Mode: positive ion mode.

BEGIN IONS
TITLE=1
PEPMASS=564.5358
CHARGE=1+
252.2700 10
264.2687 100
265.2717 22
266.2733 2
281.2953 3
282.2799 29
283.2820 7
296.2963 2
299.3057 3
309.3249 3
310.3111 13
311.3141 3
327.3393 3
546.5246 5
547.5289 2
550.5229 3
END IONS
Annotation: Lipid: Cer 18:1;O2/18:1 (C36H69NO3, [M+H]+). It comes off at 583 s.

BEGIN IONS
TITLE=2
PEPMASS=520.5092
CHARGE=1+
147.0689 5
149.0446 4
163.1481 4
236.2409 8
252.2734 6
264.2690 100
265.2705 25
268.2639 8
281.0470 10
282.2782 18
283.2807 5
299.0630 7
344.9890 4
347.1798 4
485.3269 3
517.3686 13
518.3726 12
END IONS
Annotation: Ion formula C34H66NO2+; adduct and structure open. This ion alone may not settle the call. (p = 0.93). It comes off at 581 s.

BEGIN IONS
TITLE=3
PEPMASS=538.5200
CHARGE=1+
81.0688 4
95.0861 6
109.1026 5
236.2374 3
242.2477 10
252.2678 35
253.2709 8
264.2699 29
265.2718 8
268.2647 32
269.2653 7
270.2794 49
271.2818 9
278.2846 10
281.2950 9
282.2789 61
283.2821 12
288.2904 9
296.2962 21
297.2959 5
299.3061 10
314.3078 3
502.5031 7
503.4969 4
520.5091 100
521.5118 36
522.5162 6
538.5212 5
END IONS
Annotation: Likely formula C34H67NO3 ([M+H]+, ion C34H68NO3+). (p = 0.99). It comes off at 578 s.

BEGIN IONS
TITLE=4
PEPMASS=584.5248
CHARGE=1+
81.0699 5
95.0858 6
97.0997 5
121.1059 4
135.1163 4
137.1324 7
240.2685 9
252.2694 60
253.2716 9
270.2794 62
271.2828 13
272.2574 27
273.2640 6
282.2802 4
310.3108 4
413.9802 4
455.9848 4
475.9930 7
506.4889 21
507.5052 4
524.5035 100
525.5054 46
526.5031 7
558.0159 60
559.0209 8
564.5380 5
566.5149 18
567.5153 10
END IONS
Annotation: Likely formula C35H69NO5 ([M+H]+, ion C35H70NO5+). (p = 0.95). It comes off at 576 s.

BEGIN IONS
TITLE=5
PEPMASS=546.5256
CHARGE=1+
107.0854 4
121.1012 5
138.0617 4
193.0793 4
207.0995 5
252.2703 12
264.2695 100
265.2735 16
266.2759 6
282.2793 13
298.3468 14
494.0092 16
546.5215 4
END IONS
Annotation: Lipid: Cer 18:1;O2/18:1 (C36H69NO3, [M+H-H2O]+). It comes off at 583 s.

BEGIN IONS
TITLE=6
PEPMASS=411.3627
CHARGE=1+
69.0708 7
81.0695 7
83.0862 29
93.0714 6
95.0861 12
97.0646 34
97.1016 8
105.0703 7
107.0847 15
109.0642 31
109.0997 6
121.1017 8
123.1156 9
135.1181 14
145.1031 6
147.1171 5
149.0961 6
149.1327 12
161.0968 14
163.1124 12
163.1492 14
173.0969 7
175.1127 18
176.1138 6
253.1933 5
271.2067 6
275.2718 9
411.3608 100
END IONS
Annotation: Ion formula C29H47O+; adduct and structure open. (p = 0.92). It comes off at 563 s.
Possible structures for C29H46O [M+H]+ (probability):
- Stigmasta-4,22-dien-3-one, CCC(C=CC(C)C1CCC2C3CCC4=CC(=O)CCC4(C)C3CCC12C)C(C)C: 0.49
- something else: 0.51

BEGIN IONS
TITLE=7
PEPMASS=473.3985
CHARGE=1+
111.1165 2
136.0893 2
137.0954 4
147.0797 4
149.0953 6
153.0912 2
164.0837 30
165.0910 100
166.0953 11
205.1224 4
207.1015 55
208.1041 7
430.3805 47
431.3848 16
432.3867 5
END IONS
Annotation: [M+H]+ of C31H52O3: alpha-TOCHOPHERYL ACETATE, CC(=O)Oc1c(C)c(C)c2c(c1C)CCC(C)(CCCC(C)CCCC(C)CCCC(C)C)O2, or an isomer much like it. (p = 0.99). It comes off at 584 s.
Possible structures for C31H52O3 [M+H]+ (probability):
- alpha-TOCHOPHERYL ACETATE, CC(=O)Oc1c(C)c(C)c2c(c1C)CCC(C)(CCCC(C)CCCC(C)CCCC(C)C)O2: 0.40
- Cc1c(C)c2c(c(C)c1OCC=O)CCC(C)(CCCC(C)CCCC(C)CCCC(C)C)O2: 0.13
- CCC1COc2c(C)c(C)c(OC(C)=O)c(C)c2C1CCC(C)CCCC(C)CCCC(C)C: 0.09
- CC(=O)Oc1c(C)c(C)c2c(c1C)CC(C)(C)C(CCC(C)CCCC(C)CCCC(C)C)O2: 0.06
- something else: 0.32

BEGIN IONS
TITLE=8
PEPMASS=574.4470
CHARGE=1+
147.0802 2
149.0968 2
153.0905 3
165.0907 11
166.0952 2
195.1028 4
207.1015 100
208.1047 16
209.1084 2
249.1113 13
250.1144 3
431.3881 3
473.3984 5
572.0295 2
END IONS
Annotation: Likely formula C35H56O5 ([M+NH4]+, ion C35H60NO5+). (p = 0.97). It comes off at 558 s.
